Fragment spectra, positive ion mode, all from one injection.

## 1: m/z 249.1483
peaks = {79.0544: (22, "C6H7+"), 91.0541: (7, "C7H7+"), 105.0335: (15, "C7H5O+"), 107.0856: (6, "C8H11+"), 109.1013: (58, "C8H13+"), 123.0441: (32, "C7H7O2+"), 125.0960: (9, "C8H13O+"), 127.1118: (29, "C8H15O+"), 131.0857: (8, "C10H11+"), 149.0600: (6, "C9H9O2+"), 177.0910: (18, "C11H13O2+ (loss of C4H8O)"), 185.1326: (7, "C14H17+ (loss of CH2O2 + H2O)"), 231.1380: (21, "C15H19O2+ (loss of H2O)"), 249.1483: (100, "C15H21O3+ precursor")}
Interpretation: The ion is C15H21O3+. Confidence 1.00. Eluted at 3.1 min.

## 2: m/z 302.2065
peaks = {86.0965: (67, "C5H12N+"), 132.1019: (14, "C6H14NO2+"), 143.1179: (100, "C7H15N2O+"), 171.1128: (19, "C8H15N2O2+")}
Interpretation: Likely formula C14H27N3O4 ([M+H]+, ion C14H28N3O4+). Confidence 0.99. Eluted at 2.3 min.
Candidates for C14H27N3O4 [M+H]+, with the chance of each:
Gly-Ile-Ile, CCC(C)C(NC(=O)C(NC(=O)CN)C(C)CC)C(=O)O, p=0.17
Gly-Leu-Ile, CCC(C)C(NC(=O)C(CC(C)C)NC(=O)CN)C(=O)O, p=0.05
Gly-Ile-Leu, CCC(C)C(NC(=O)CN)C(=O)NC(CC(C)C)C(=O)O, p=0.04
none of these, p=0.74

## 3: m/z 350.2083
peaks = {86.0965: (61, "C5H12N+"), 116.0705: (4, "C5H10NO2+"), 120.0807: (100, "C8H10N+"), 143.1176: (6, "C7H15N2O+"), 146.1175: (66, "C7H16NO2+"), 177.1023: (76, "C10H13N2O+"), 180.1019: (10, "C10H14NO2+"), 205.0972: (13, "C11H13N2O2+"), 318.0729: 8, 320.0891: 4}
Interpretation: Likely formula C18H27N3O4 ([M+H]+, ion C18H28N3O4+). Confidence 0.96. Eluted at 2.9 min.

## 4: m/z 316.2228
peaks = {86.0965: (56, "C5H12N+"), 132.1019: (9, "C6H14NO2+"), 143.1179: (100, "C7H15N2O+"), 146.1175: (69, "C7H16NO2+"), 157.1335: (14, "C8H17N2O+"), 171.1128: (31, "C8H15N2O2+"), 185.1286: (4, "C9H17N2O2+")}
Interpretation: Likely formula C15H29N3O4 ([M+H]+, ion C15H30N3O4+). Confidence 0.99. Eluted at 2.4 min.

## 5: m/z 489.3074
peaks = {86.0965: (57, "C5H12N+"), 116.0706: (32, "C5H10NO2+"), 120.0808: (48, "C8H10N+"), 199.1804: (19, "C11H23N2O+"), 227.1754: (13, "C12H23N2O2+"), 229.1547: (100, "C11H21N2O3+"), 233.1648: (38, "C14H21N2O+"), 261.1594: (33, "C15H21N2O2+"), 263.1387: (49, "C14H19N2O3+"), 374.2440: (5, "C21H32N3O3+")}
Interpretation: Likely formula C26H40N4O5 ([M+H]+, ion C26H41N4O5+). Class: Polypeptides. Confidence 0.95. Eluted at 3.0 min.
Candidates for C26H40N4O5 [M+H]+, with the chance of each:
CCC(C)C(N)C(=O)NC(Cc1ccccc1)C(=O)NC(C(=O)N1CCCC1C(=O)O)C(C)CC (in silico), p=0.09
CCC(C)C(N)C(=O)NC(Cc1ccccc1)C(=O)NC(CC(C)C)C(=O)N1CCCC1C(=O)O (in silico), p=0.03
CCC(C)C(NC(=O)C(Cc1ccccc1)NC(=O)C(N)CC(C)C)C(=O)N1CCCC1C(=O)O (in silico), p=0.03
none of these, p=0.85

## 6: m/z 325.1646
peaks = {83.0129: (37, "C4H3O2+"), 86.0965: 13, 95.0855: (36, "C7H11+"), 113.0961: (27, "C7H13O+"), 123.0803: (11, "C8H11O+"), 139.0390: (32, "C7H7O3+"), 141.0909: (100, "C8H13O2+"), 163.0392: (21, "C9H7O3+"), 165.0547: (11, "C9H9O3+"), 181.0496: (68, "C9H9O4+"), 183.0652: (43, "C9H11O4+"), 205.0863: (11, "C12H13O3+"), 259.1337: (13, "C16H19O3+ (loss of CH6O3)"), 277.1425: (21, "C16H21O4+ (loss of CH4O2)")}
Interpretation: Level 4: C17H24O6 | [M+H]+. Eluted at 2.7 min.

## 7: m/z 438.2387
peaks = {119.0492: (5, "C8H7O+"), 147.0440: (89, "C9H7O2+"), 203.1176: (5, "C12H15N2O+"), 204.1019: (100, "C12H14NO2+"), 218.1177: (16, "C13H16NO2+"), 221.1285: (6, "C12H17N2O2+"), 274.1910: (6, "C16H24N3O+"), 275.1749: (14, "C16H23N2O2+"), 292.2013: (49, "C16H26N3O2+"), 421.2121: (20, "C25H29N2O4+ (loss of NH3)"), 438.2384: (85, "C25H32N3O4+ precursor")}
Interpretation: The ion is C25H32N3O4+. Confidence 1.00. Eluted at 2.6 min.

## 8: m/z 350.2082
peaks = {86.0964: (13, "C5H12N+"), 120.0808: (100, "C8H10N+"), 132.1018: (8, "C6H14NO2+"), 143.1179: (61, "C7H15N2O+"), 157.1335: (7, "C8H17N2O+"), 163.0751: (5, "C10H11O2+"), 171.1129: (15, "C8H15N2O2+"), 177.0545: (6, "C10H9O3+"), 180.1019: (91, "C10H14NO2+"), 191.0813: (5, "C10H11N2O2+"), 191.1177: (11, "C11H15N2O+")}
Interpretation: Likely formula C18H27N3O4 ([M+H]+, ion C18H28N3O4+). Confidence 0.99. Eluted at 2.6 min.

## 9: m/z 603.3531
peaks = {86.0965: (38, "C5H12N+"), 120.0807: (31, "C8H10N+"), 133.0608: (13, "C4H9N2O3+"), 136.0754: (11, "C8H10NO+"), 183.1494: (21, "C10H19N2O+"), 199.1808: (13, "C11H23N2O+"), 211.1441: (16, "C11H19N2O2+"), 217.1338: (89, "C13H17N2O+"), 233.1292: (10, "C13H17N2O2+"), 245.1284: (63, "C14H17N2O2+"), 280.1287: (23, "C13H18N3O4+"), 377.1821: (100, "C18H25N4O5+"), 490.2727: 24, 603.3571: (14, "C30H47N6O7+ precursor")}
Interpretation: Likely formula C30H46N6O7 ([M+H]+, ion C30H47N6O7+). Confidence 0.99. Eluted at 2.7 min.

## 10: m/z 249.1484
peaks = {79.0545: (2, "C6H7+"), 91.0543: (4, "C7H7+"), 93.0698: (3, "C7H9+"), 109.1011: (3, "C8H13+"), 117.0698: (3, "C9H9+"), 131.0855: (6, "C10H11+"), 143.0860: (2, "C11H11+"), 145.1010: (2, "C11H13+"), 159.0806: (4, "C11H11O+ (loss of C4H10O2)"), 177.0911: (35, "C11H13O2+ (loss of C4H8O)"), 185.1328: (3, "C14H17+ (loss of CH2O2 + H2O)"), 213.1273: (2, "C15H17O+ (loss of 2 H2O)"), 231.1381: (12, "C15H19O2+ (loss of H2O)"), 249.1484: (100, "C15H21O3+ precursor")}
Interpretation: The ion is C15H21O3+. Confidence 1.00. Eluted at 2.9 min.

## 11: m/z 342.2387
peaks = {84.0444: 7, 86.0965: (39, "C5H12N+"), 118.0862: 35, 132.1019: (7, "C6H14NO2+"), 183.1133: 4, 183.1491: (19, "C10H19N2O+"), 197.1284: 21, 211.1441: (15, "C11H19N2O2+"), 229.1546: (100, "C11H21N2O3+"), 342.2388: (16, "C17H32N3O4+ precursor")}
Interpretation: Level 3: C17H31N3O4 | [M+H]+ | diprotin A or isomer | CCC(C)C(N)C(=O)N1CCCC1C(=O)NC(C(=O)O)C(C)CC. Compound class: Carboxylic acids and derivatives. Eluted at 2.4 min.

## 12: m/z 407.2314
peaks = {86.0965: (36, "C5H12N+"), 120.0807: (100, "C8H10N+"), 146.1175: (4, "C7H16NO2+"), 150.0913: (12, "C9H12NO+"), 157.1336: (44, "C8H17N2O+"), 185.1284: (15, "C9H17N2O2+"), 216.1231: (8, "C10H18NO4+"), 223.1078: (52, "C11H15N2O3+"), 224.1279: (5, "C12H18NO3+"), 323.1961: (32, "C17H27N2O4+ (loss of C3H4N2O)"), 353.2069: (4, "C18H29N2O5+ (loss of C2H2N2)"), 371.2180: 13}
Interpretation: Likely formula C20H30N4O5 ([M+H]+, ion C20H31N4O5+). Class: Polypeptides. Confidence 1.00. Eluted at 2.3 min.
Candidates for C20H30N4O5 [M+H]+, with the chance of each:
CC(C)CC(NC(=O)C(C)N)C(=O)NC(Cc1ccccc1)C(=O)NCC(=O)O (in silico), p=0.12
none of these, p=0.88

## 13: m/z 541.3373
peaks = {86.0965: (26, "C5H12N+"), 116.0705: (5, "C5H10NO2+"), 130.0499: (7, "C5H8NO3+"), 147.0764: (29, "C5H11N2O3+"), 157.1335: (15, "C8H17N2O+"), 167.0815: (5, "C8H11N2O2+"), 185.1286: (12, "C9H17N2O2+"), 213.1234: (9, "C10H17N2O3+"), 227.1029: 6, 244.1291: (100, "C10H18N3O4+"), 357.2138: (5, "C16H29N4O5+")}
Interpretation: Likely formula C25H44N6O7 ([M+H]+, ion C25H45N6O7+). Class: Polypeptides. Confidence 1.00. Eluted at 2.1 min.

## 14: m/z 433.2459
peaks = {86.0965: (16, "C5H12N+"), 116.0706: (45, "C5H10NO2+"), 120.0808: (100, "C8H10N+"), 132.0807: (4, "C9H10N+"), 142.1227: (6, "C8H16NO+"), 143.0451: (5, "C5H7N2O3+"), 143.1176: (25, "C7H15N2O+"), 171.1129: (12, "C8H15N2O2+"), 177.1019: (5, "C10H13N2O+"), 187.0863: (4, "C11H11N2O+"), 263.1387: (34, "C14H19N2O3+"), 273.1590: (7, "C16H21N2O2+"), 274.1181: (10, "C14H16N3O3+"), 318.1811: (6, "C17H24N3O3+")}
Interpretation: Likely formula C22H32N4O5 ([M+H]+, ion C22H33N4O5+). Confidence 0.99. Eluted at 2.7 min.
Candidates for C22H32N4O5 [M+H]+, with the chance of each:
CC(C)CC(NC(=O)CN)C(=O)NC(Cc1ccccc1)C(=O)N1CCCC1C(=O)O (in silico), p=0.09
CCC(C)C(NC(=O)CN)C(=O)NC(Cc1ccccc1)C(=O)N1CCCC1C(=O)O (in silico), p=0.05
none of these, p=0.86

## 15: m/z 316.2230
peaks = {86.0965: (100, "C5H12N+"), 132.1019: (15, "C6H14NO2+"), 142.0862: (6, "C7H12NO2+"), 157.1336: (85, "C8H17N2O+"), 185.1285: (37, "C9H17N2O2+"), 203.1390: (10, "C9H19N2O3+")}
Interpretation: Likely formula C15H29N3O4 ([M+H]+, ion C15H30N3O4+). Confidence 0.98. Eluted at 2.3 min.
Candidates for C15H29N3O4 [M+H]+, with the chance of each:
Ala-Ile-Ile, CCC(C)C(NC(=O)C(NC(=O)C(C)N)C(C)CC)C(=O)O, p=0.08
Ala-Ile-Leu, CCC(C)C(NC(=O)C(C)N)C(=O)NC(CC(C)C)C(=O)O, p=0.06
Ala-Leu-Ile, CCC(C)C(NC(=O)C(CC(C)C)NC(=O)C(C)N)C(=O)O, p=0.05
Ala-Leu-Leu, CC(C)CC(NC(=O)C(CC(C)C)NC(=O)C(C)N)C(=O)O, p=0.03
none of these, p=0.78

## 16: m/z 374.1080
peaks = {95.0491: (6, "C6H7O+"), 110.0600: (10, "C6H8NO+"), 122.0600: (5, "C7H8NO+"), 123.0440: 6, 138.0549: (6, "C7H8NO2+"), 166.0499: (100, "C8H8NO3+"), 194.0447: (97, "C9H8NO4+"), 212.0553: (9, "C9H10NO5+")}
Interpretation: Tentative: DIMBOA + O-Hex (C15H19NO10, [M+H]+), COc1ccc2c(c1)OC(OC1OC(CO)C(O)C(O)C1O)C(=O)N2O, or a close isomer. Compound class: Organic oxygen compounds / Organooxygen compounds. Eluted at 2.0 min.

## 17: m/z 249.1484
peaks = {79.0544: (30, "C6H7+"), 105.0335: (13, "C7H5O+"), 107.0854: (11, "C8H11+"), 109.1012: (34, "C8H13+"), 119.0856: (11, "C9H11+"), 123.0440: (31, "C7H7O2+"), 125.0960: (35, "C8H13O+"), 127.1115: (25, "C8H15O+"), 143.0854: (8, "C11H11+"), 177.0906: (19, "C11H13O2+ (loss of C4H8O)"), 185.1327: (15, "C14H17+ (loss of CH2O2 + H2O)"), 203.1434: (21, "C14H19O+ (loss of CH2O2)"), 231.1383: (48, "C15H19O2+ (loss of H2O)"), 249.1483: (100, "C15H21O3+ precursor")}
Interpretation: The ion is C15H21O3+. Confidence 1.00. Eluted at 3.0 min.

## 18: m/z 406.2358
peaks = {84.0809: (4, "C5H10N+"), 86.0965: (42, "C5H12N+"), 100.0757: (8, "C5H10NO+"), 101.0709: (4, "C4H9N2O+"), 112.1120: (19, "C7H14N+"), 126.1277: (7, "C8H16N+"), 127.0866: (7, "C6H11N2O+"), 169.1336: (41, "C9H17N2O+"), 197.1286: (9, "C10H17N2O2+"), 213.1598: (100, "C11H21N2O2+"), 241.1547: (18, "C12H21N2O3+"), 279.1699: (5, "C15H23N2O3+")}
Interpretation: Likely formula C21H31N3O5 ([M+H]+, ion C21H32N3O5+). Confidence 0.96. Eluted at 2.7 min.

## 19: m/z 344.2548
peaks = {86.0966: (37, "C5H12N+"), 146.1176: (47, "C7H16NO2+"), 171.1493: (100, "C9H19N2O+"), 185.1647: (7, "C10H21N2O+"), 199.1442: (38, "C10H19N2O2+"), 245.1853: (11, "C12H25N2O3+ (loss of C5H9NO)")}
Interpretation: Likely formula C17H33N3O4 ([M+H]+, ion C17H34N3O4+). Class: Polypeptides. Confidence 0.99. Eluted at 2.7 min.

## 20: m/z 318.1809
peaks = {132.0808: (4, "C9H10N+"), 146.0600: (18, "C9H8NO+"), 159.0916: (4, "C10H11N2+"), 160.0758: (22, "C10H10NO+"), 202.0862: (100, "C12H12NO2+"), 219.1130: (57, "C12H15N2O2+ (loss of C5H9NO)"), 318.1809: (8, "C17H24N3O3+ precursor")}
Interpretation: Likely formula C17H23N3O3 ([M+H]+, ion C17H24N3O3+). Class: Carboxylic acids and derivatives. Confidence 1.00. Eluted at 2.7 min.
Candidates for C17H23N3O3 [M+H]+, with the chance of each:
COC(=O)C(Cc1c[nH]c2ccccc12)NC(=O)C(N)C(C)C (in silico), p=0.20
none of these, p=0.80

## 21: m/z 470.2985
peaks = {84.0443: (9, "C4H6NO+"), 86.0965: (100, "C5H12N+"), 116.0706: (66, "C5H10NO2+"), 129.0658: (23, "C5H9N2O2+"), 169.1335: (9, "C9H17N2O+"), 196.1444: (52, "C10H18N3O+"), 197.1285: (41, "C10H17N2O2+"), 214.1550: (83, "C10H20N3O2+"), 224.1394: (40, "C11H18N3O2+"), 229.1547: (24, "C11H21N2O3+"), 242.1498: (62, "C11H20N3O3+"), 337.2227: (23, "C17H29N4O3+"), 355.2341: (30, "C17H31N4O4+"), 452.2867: (13, "C22H38N5O5+ (loss of H2O)")}
Interpretation: Likely formula C22H39N5O6 ([M+H]+, ion C22H40N5O6+). Confidence 0.99. Eluted at 2.3 min.
Candidates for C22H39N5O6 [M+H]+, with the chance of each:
Gln-Leu-Leu-Pro, CC(C)CC(NC(=O)C(N)CCC(N)=O)C(=O)NC(CC(C)C)C(=O)N1CCCC1C(=O)O, p=0.10
none of these, p=0.90

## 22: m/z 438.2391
peaks = {119.0493: (5, "C8H7O+"), 147.0441: (83, "C9H7O2+"), 203.1177: (9, "C12H15N2O+"), 204.1020: (100, "C12H14NO2+"), 218.1175: 6, 221.1286: (10, "C12H17N2O2+"), 274.1907: (9, "C16H24N3O+"), 275.1750: (23, "C16H23N2O2+"), 292.2014: (62, "C16H26N3O2+"), 421.2114: (6, "C25H29N2O4+ (loss of NH3)"), 438.2390: (50, "C25H32N3O4+ precursor")}
Interpretation: Formula C25H31N3O4, ion [M+H]+. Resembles Dicoumaroyl Spermidine (O=C(C=Cc1ccc(O)cc1)NCCCCNCCCNC(=O)C=Cc1ccc(O)cc1) but not peak for peak; possibly an isomer. Class: Benzenoids > Benzene and substituted derivatives. Eluted at 2.7 min.

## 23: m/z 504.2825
peaks = {84.0444: (5, "C4H6NO+"), 86.0965: (4, "C5H12N+"), 129.0658: (7, "C5H9N2O2+"), 141.0658: (5, "C6H9N2O2+"), 196.1444: (21, "C10H18N3O+"), 197.1284: (17, "C10H17N2O2+"), 214.1549: (21, "C10H20N3O2+"), 224.1394: (11, "C11H18N3O2+"), 242.1498: (6, "C11H20N3O3+"), 263.1387: (100, "C14H19N2O3+")}
Interpretation: Likely formula C25H37N5O6 ([M+H]+, ion C25H38N5O6+). Confidence 0.97. Eluted at 2.7 min.
Candidates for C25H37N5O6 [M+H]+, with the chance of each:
CC(C)CC(NC(=O)C(N)CCC(N)=O)C(=O)N1CCCC1C(=O)NC(Cc1ccccc1)C(=O)O (in silico), p=0.10
CCC(C)C(NC(=O)C(N)CCC(N)=O)C(=O)N1CCCC1C(=O)NC(Cc1ccccc1)C(=O)O (in silico), p=0.03
none of these, p=0.87

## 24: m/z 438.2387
peaks = {119.0491: (6, "C8H7O+"), 147.0440: (90, "C9H7O2+"), 203.1178: (10, "C12H15N2O+"), 204.1020: (100, "C12H14NO2+"), 218.1176: 6, 221.1285: (12, "C12H17N2O2+"), 274.1911: (10, "C16H24N3O+"), 275.1750: (23, "C16H23N2O2+"), 292.2014: (65, "C16H26N3O2+"), 421.2120: (6, "C25H29N2O4+ (loss of NH3)"), 438.2387: (56, "C25H32N3O4+ precursor")}
Interpretation: Formula C25H31N3O4, ion [M+H]+. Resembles Dicoumaroyl Spermidine (O=C(C=Cc1ccc(O)cc1)NCCCCNCCCNC(=O)C=Cc1ccc(O)cc1) but not peak for peak; possibly an isomer. (Benzenoids / Benzene and substituted derivatives). Eluted at 2.5 min.

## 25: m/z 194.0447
peaks = {95.0365: 6, 95.0490: (24, "C6H7O+ (loss of C3HNO3)"), 110.0599: (58, "C6H8NO+ (loss of C3O3)"), 122.0598: (9, "C7H8NO+ (loss of C2O3)"), 123.0438: (7, "C7H7O2+ (loss of C2HNO2)"), 138.0547: (8, "C7H8NO2+ (loss of C2O2)"), 149.0470: 17, 151.0262: 9, 166.0497: (100, "C8H8NO3+ (loss of CO)"), 194.0445: (88, "C9H8NO4+ precursor")}
Interpretation: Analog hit: Coixol | COc1ccc2[nH]c(=O)oc2c1 | [M+H]+ | delta +27.9949 | +CO. Formula C9H7NO4, [M+H]+. The formula is firmer than the structure. Eluted at 2.1 min.

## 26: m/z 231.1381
peaks = {79.0544: (9, "C6H7+"), 83.0857: (11, "C6H11+"), 91.0542: (20, "C7H7+"), 93.0698: (10, "C7H9+"), 95.0855: (10, "C7H11+"), 105.0699: (22, "C8H9+"), 107.0856: (10, "C8H11+"), 135.0441: (29, "C8H7O2+ (loss of C7H12)"), 143.0856: (14, "C11H11+ (loss of C4H8O2)"), 149.0598: (35, "C9H9O2+ (loss of C6H10)"), 185.1326: (24, "C14H17+ (loss of CH2O2)"), 195.1165: (9, "C15H15+ (loss of 2 H2O)"), 213.1275: (19, "C15H17O+ (loss of H2O)"), 231.1381: (100, "C15H19O2+ precursor")}
Interpretation: The ion is C15H19O2+. Confidence 1.00. Eluted at 3.1 min.

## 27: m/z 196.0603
peaks = {122.0600: (5, "C7H8NO+ (loss of C2H2O3)"), 135.0313: 4, 137.0472: 5, 150.0550: (84, "C8H8NO2+ (loss of CH2O2)"), 153.0545: (5, "C8H9O3+ (loss of HNCO)"), 178.0497: (100, "C9H8NO3+ (loss of H2O)"), 196.0605: (21, "C9H10NO4+ precursor")}
Interpretation: The ion is C9H10NO4+. Confidence 1.00. Eluted at 2.1 min.

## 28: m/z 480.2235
peaks = {93.0334: (13, "C6H5O+"), 106.0412: 9, 121.0646: (16, "C8H9O+"), 125.0595: (8, "C7H9O2+"), 149.0596: (45, "C9H9O2+"), 153.0908: (16, "C9H13O2+"), 177.0545: (37, "C10H9O3+"), 181.0857: (32, "C10H13O3+"), 209.0806: (100, "C11H13O4+")}
Interpretation: Likely formula C24H30O9 ([M+NH4]+, ion C24H34NO9+). Confidence 0.97. Eluted at 2.4 min.

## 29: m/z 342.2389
peaks = {86.0964: (14, "C5H12N+"), 183.1491: (18, "C10H19N2O+"), 211.1440: (15, "C11H19N2O2+"), 229.1546: (100, "C11H21N2O3+"), 342.2387: (17, "C17H32N3O4+ precursor")}
Interpretation: Level 2: diprotin A | C17H31N3O4 | [M+H]+ | CCC(C)C(N)C(=O)N1CCCC1C(=O)NC(C(=O)O)C(C)CC A positional isomer or stereoisomer could give the same spectrum. (Carboxylic acids and derivatives). Eluted at 2.3 min.

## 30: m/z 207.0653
peaks = {91.0542: (30, "C7H7+"), 119.0492: (65, "C8H7O+ (loss of C3H4O3)"), 147.0441: (68, "C9H7O2+ (loss of C2H4O2)"), 157.0401: 5, 166.0499: 14, 175.0390: (100, "C10H7O3+ (loss of CH4O)"), 179.0701: (6, "C10H11O3+ (loss of CO)"), 192.0420: 7, 207.0652: (39, "C11H11O4+ precursor")}
Interpretation: The ion is C11H11O4+. Class: Cinnamic acids and derivatives. Confidence 1.00. Eluted at 2.8 min.

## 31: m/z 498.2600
peaks = {86.0965: (13, "C5H12N+"), 120.0808: (7, "C8H10N+"), 128.1069: (10, "C7H14NO+"), 145.0284: (24, "C9H5O2+"), 146.0601: (6, "C9H8NO+"), 177.0546: (100, "C10H9O3+"), 234.1124: (71, "C13H16NO3+"), 248.1279: (12, "C14H18NO3+"), 275.1760: (4, "C16H23N2O2+"), 305.1856: (11, "C17H25N2O3+"), 322.2122: (37, "C17H28N3O3+"), 481.2338: (17, "C27H33N2O6+ (loss of NH3)"), 498.2605: (76, "C27H36N3O6+ precursor")}
Interpretation: The ion is C27H36N3O6+. Class: Phenols. Confidence 1.00. Eluted at 2.7 min.

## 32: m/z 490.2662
peaks = {86.0964: (31, "C5H12N+"), 120.0807: (89, "C8H10N+"), 133.0606: (29, "C4H9N2O3+"), 183.1491: (63, "C10H19N2O+"), 211.1440: (58, "C11H19N2O2+"), 216.1232: (22, "C10H18NO4+"), 217.1336: (100, "C13H17N2O+"), 245.1282: (56, "C14H17N2O2+"), 263.1024: (20, "C13H15N2O4+"), 280.1285: (43, "C13H18N3O4+"), 358.2128: (19, "C20H28N3O3+"), 377.1819: (67, "C18H25N4O5+"), 473.2386: (14, "C24H33N4O6+ (loss of NH3)"), 490.2657: (81, "C24H36N5O6+ precursor")}
Interpretation: Likely formula C24H35N5O6 ([M+H]+, ion C24H36N5O6+). Confidence 1.00. Eluted at 2.4 min.
Candidates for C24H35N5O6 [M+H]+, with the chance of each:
CC(C)CC(N)C(=O)N1CCCC1C(=O)NC(Cc1ccccc1)C(=O)NC(CC(N)=O)C(=O)O (in silico), p=0.15
CCC(C)C(N)C(=O)N1CCCC1C(=O)NC(Cc1ccccc1)C(=O)NC(CC(N)=O)C(=O)O (in silico), p=0.06
none of these, p=0.79

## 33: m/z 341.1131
peaks = {103.0542: (24, "C8H7+"), 107.0491: (9, "C7H7O+"), 125.0709: (11, "C6H9N2O+"), 130.0651: (33, "C9H8N+"), 131.0491: (21, "C9H7O+"), 138.0553: (8, "C7H8NO2+"), 165.0657: (7, "C8H9N2O2+"), 166.0500: (32, "C8H8NO3+"), 193.0608: (8, "C9H9N2O3+"), 267.1125: (17, "C16H15N2O2+ (loss of C2H2O3)"), 269.1283: (35, "C16H17N2O2+ (loss of C2O3)"), 295.1071: (100, "C17H15N2O3+ (loss of CH2O2)"), 313.1174: (65, "C17H17N2O4+ (loss of CO)"), 341.1134: (93, "C18H17N2O5+ precursor")}
Interpretation: Best ion formula, uncertain: C18H17N2O5+. Confidence 0.56. Eluted at 2.9 min.

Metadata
Organism or sample type: Zea mays, Bacillus subtilis
Mass spectrometer: Q-Exactive
Preparation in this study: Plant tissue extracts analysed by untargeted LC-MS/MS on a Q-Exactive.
Material: seed
Time: time point T4
Data set: Corn Time Laps II
MassIVE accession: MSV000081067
